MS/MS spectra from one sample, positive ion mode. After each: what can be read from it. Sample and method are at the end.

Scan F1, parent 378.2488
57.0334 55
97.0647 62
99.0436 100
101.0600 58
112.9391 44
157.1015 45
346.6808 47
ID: The ion is C18H36NO7+. Confidence 0.92. Eluted at 6.6 min. CE 30.
Peak formulas, by exact mass: 157.1015 C12H13+; 101.0600 C5H9O2+; 99.0436 C5H7O2+; 97.0647 C6H9O+; 57.0334 C3H5O+

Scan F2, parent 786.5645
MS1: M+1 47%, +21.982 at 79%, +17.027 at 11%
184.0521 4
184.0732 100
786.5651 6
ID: Tentative composition C43H81NO9P+. Eluted at 6.6 min. CE 30.
Peak formulas, by exact mass: 786.5651 C43H81NO9P+ precursor; 184.0732 C5H15NO4P+

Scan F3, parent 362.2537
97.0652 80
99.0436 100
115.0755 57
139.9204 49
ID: The ion is C18H36NO6+. Confidence 0.96. Eluted at 6.6 min. CE 30.
Peak formulas, by exact mass: 115.0755 C6H11O2+; 99.0436 C5H7O2+; 97.0652 C6H9O+

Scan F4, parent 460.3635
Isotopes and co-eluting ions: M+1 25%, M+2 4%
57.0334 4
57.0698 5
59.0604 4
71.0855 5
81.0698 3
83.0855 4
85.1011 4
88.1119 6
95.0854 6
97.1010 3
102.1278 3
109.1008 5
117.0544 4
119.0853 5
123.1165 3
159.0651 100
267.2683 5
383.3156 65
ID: The ion is C25H50NO6+. Class: Glycerolipids. Confidence 0.99. Eluted at 6.6 min. CE 30.
Peak formulas, by exact mass: 383.3156 C23H43O4+ (loss of C2H7NO2); 267.2683 C18H35O+ (loss of C7H15NO5); 159.0651 C7H11O4+; 119.0853 C9H11+; 109.1008 C8H13+; 95.0854 C7H11+; 71.0855 C5H11+; 57.0698 C4H9+; 57.0334 C3H5O+

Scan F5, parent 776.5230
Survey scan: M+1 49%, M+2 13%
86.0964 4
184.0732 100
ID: Likely formula C44H74NO8P ([M+H]+, ion C44H75NO8P+). Class: Glycerophospholipids. Confidence 0.98. Eluted at 6.6 min. CE 30.
Peak formulas, by exact mass: 184.0732 C5H15NO4P+

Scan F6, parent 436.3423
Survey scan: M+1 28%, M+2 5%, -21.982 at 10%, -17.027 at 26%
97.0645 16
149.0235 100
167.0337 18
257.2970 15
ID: The ion is C26H46NO4+. Class: Benzene and substituted derivatives. Confidence 0.98. Eluted at 6.6 min. CE 30.
Possible structures for C26H42O4 [M+NH4]+ (probability): Dinonyl phthalate, CCCCCCCCCOC(=O)c1ccccc1C(=O)OCCCCCCCCC (0.16); 2-octadecoxycarbonylbenzoic acid, CCCCCCCCCCCCCCCCCCOC(=O)c1ccccc1C(=O)O (0.05); Octyl decyl phthalate, CCCCCCCCCCOC(=O)c1ccccc1C(=O)OCCCCCCCC (0.04); other (0.75)
Peak formulas, by exact mass: 167.0337 C8H7O4+; 149.0235 C8H5O3+; 97.0645 C6H9O+

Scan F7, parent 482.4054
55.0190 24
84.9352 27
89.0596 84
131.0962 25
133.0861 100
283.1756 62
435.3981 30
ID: Likely formula C25H52O7 ([M+NH4]+, ion C25H56NO7+). Class: Organooxygen compounds. Confidence 0.95. Eluted at 6.6 min. CE 30.
Possible structures for C25H52O7 [M+NH4]+ (probability): CCCCCCCCCCCCCOCCOCCOCCOCCOCCOCCO (0.30); CCCCCCCCCCCC(C)OCCOCCOCCOCCOCCOCCO (in silico) (0.04); CC(C)CCCCCCCCCCOCCOCCOCCOCCOCCOCCO (0.03); other (0.63)
Peak formulas, by exact mass: 283.1756 C12H27O7+ (loss of C13H29N)

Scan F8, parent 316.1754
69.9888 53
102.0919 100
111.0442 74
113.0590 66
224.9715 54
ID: The ion is C15H26NO6+. Confidence 0.91. Eluted at 6.6 min. CE 30.
Peak formulas, by exact mass: 113.0590 C6H9O2+; 111.0442 C6H7O2+; 102.0919 C5H12NO+

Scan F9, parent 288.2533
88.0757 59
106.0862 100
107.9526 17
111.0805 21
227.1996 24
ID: Lauryl diethanolamide, CCCCCCCCCCCC(=O)N(CCO)CCO or a close isomer (C16H33NO3, [M+H]+). Class: Fatty Acyls. Confidence 0.97. Eluted at 6.6 min. CE 30.
Possible structures for C16H33NO3 [M+H]+ (probability): Lauryl diethanolamide, CCCCCCCCCCCC(=O)N(CCO)CCO (0.16); other (0.84)
Peak formulas, by exact mass: 227.1996 C14H27O2+ (loss of C2H7NO); 111.0805 C7H11O+ (loss of C9H23NO2); 106.0862 C4H12NO2+ (loss of C12H22O); 88.0757 C4H10NO+

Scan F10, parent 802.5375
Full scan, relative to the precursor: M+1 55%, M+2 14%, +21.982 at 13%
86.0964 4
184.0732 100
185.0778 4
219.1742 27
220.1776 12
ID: PC 38:8, C46H76NO8P, [M+H]+; phosphatidylcholine by its class-specific fragments. Sum composition; the individual chains are not resolved. Eluted at 6.6 min. CE 30.
Peak formulas, by exact mass: 219.1742 C15H23O+; 184.0732 C5H15NO4P+; 86.0964 C5H12N+

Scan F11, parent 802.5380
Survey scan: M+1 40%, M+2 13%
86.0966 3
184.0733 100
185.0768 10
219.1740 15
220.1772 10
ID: [M+H]+ of PC 38:8, C46H76NO8P (rule-based lipid annotation). Eluted at 6.6 min. CE 30.
Peak formulas, by exact mass: 219.1740 C15H23O+; 184.0733 C5H15NO4P+

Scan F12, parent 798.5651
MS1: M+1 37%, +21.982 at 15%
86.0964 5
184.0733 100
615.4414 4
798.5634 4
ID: Lipid PC 36:4;O (C44H80NO9P, [M+H]+); chains and positions are not fixed. Confidence 0.98. Eluted at 6.7 min. CE 30.
Peak formulas, by exact mass: 798.5634 C44H81NO9P+ precursor; 184.0733 C5H15NO4P+; 86.0964 C5H12N+

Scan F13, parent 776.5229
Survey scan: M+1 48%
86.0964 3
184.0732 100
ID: Likely formula C44H74NO8P ([M+H]+, ion C44H75NO8P+). Class: Glycerophospholipids. Confidence 0.98. Eluted at 6.7 min. CE 30.
Peak formulas, by exact mass: 184.0732 C5H15NO4P+

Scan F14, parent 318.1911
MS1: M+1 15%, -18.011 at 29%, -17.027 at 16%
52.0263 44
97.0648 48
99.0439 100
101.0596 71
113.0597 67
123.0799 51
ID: Tentative composition C15H28NO6+. Confidence 0.87. Eluted at 6.7 min. CE 30.
Peak formulas, by exact mass: 123.0799 C8H11O+ (loss of C7H17NO5); 113.0597 C6H9O2+; 101.0596 C5H9O2+; 99.0439 C5H7O2+; 97.0648 C6H9O+

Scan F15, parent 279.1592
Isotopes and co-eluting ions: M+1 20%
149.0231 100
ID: The ion is C16H23O4+. Class: Benzene and substituted derivatives. Confidence 1.00. Eluted at 6.7 min. CE 30.
Possible structures for C16H22O4 [M+H]+ (probability): Dibutyl phthalate, CCCCOC(=O)c1ccccc1C(=O)OCCCC (0.26); Diisobutyl phthalate, CC(C)COC(=O)c1ccccc1C(=O)OCC(C)C (0.12); Octyl hydrogen phthalate, CCCCCCCCOC(=O)c1ccccc1C(=O)O (0.09); other (0.53)
Peak formulas, by exact mass: 149.0231 C8H5O3+ (loss of C8H18O)

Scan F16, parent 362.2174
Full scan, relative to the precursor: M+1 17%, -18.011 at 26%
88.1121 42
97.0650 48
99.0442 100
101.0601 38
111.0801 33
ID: The ion is C17H32NO7+. Confidence 0.93. Eluted at 6.7 min. CE 30.
Peak formulas, by exact mass: 111.0801 C7H11O+; 101.0601 C5H9O2+; 99.0442 C5H7O2+; 97.0650 C6H9O+

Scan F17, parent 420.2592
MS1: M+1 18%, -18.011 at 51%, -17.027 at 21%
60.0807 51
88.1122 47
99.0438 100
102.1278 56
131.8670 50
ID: The ion is C20H38NO8+. Confidence 0.90. Eluted at 6.7 min. CE 30.
Peak formulas, by exact mass: 102.1278 C6H16N+; 99.0438 C5H7O2+; 88.1122 C5H14N+; 60.0807 C3H10N+

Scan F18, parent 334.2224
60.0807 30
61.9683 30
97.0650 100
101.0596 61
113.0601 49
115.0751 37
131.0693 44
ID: The ion is C16H32NO6+. Confidence 0.95. Eluted at 6.7 min. CE 30.
Peak formulas, by exact mass: 131.0693 C6H11O3+; 115.0751 C6H11O2+; 113.0601 C6H9O2+; 101.0596 C5H9O2+; 97.0650 C6H9O+

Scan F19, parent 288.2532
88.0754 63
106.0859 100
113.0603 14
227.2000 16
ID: Lauryl diethanolamide, CCCCCCCCCCCC(=O)N(CCO)CCO or a close isomer (C16H33NO3, [M+H]+). Class: Fatty Acyls. Confidence 0.99. Eluted at 6.7 min. CE 30.
Possible structures for C16H33NO3 [M+H]+ (probability): Lauryl diethanolamide, CCCCCCCCCCCC(=O)N(CCO)CCO (0.16); other (0.84)
Peak formulas, by exact mass: 227.2000 C14H27O2+ (loss of C2H7NO); 113.0603 C6H9O2+ (loss of C10H25NO); 106.0859 C4H12NO2+ (loss of C12H22O); 88.0754 C4H10NO+

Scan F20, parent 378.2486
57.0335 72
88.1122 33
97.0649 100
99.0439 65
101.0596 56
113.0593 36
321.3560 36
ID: The ion is C18H36NO7+. Confidence 0.92. Eluted at 6.7 min. CE 30.
Peak formulas, by exact mass: 113.0593 C6H9O2+; 101.0596 C5H9O2+; 99.0439 C5H7O2+; 97.0649 C6H9O+; 88.1122 C5H14N+; 57.0335 C3H5O+

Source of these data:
Organism or sample type: Caenorhabditis elegans
Instrument: Thermo Orbitrap ID-X Tribrid
This injection: time: day 1 adult; medium: NGM plates with OP50, 51 mM NaCl; genotype: osm-8(dr170) mutant; material: whole worms (day 1 adults); method: positive mode lipidomics, C18; sample source: C.Elegans tissue
Project: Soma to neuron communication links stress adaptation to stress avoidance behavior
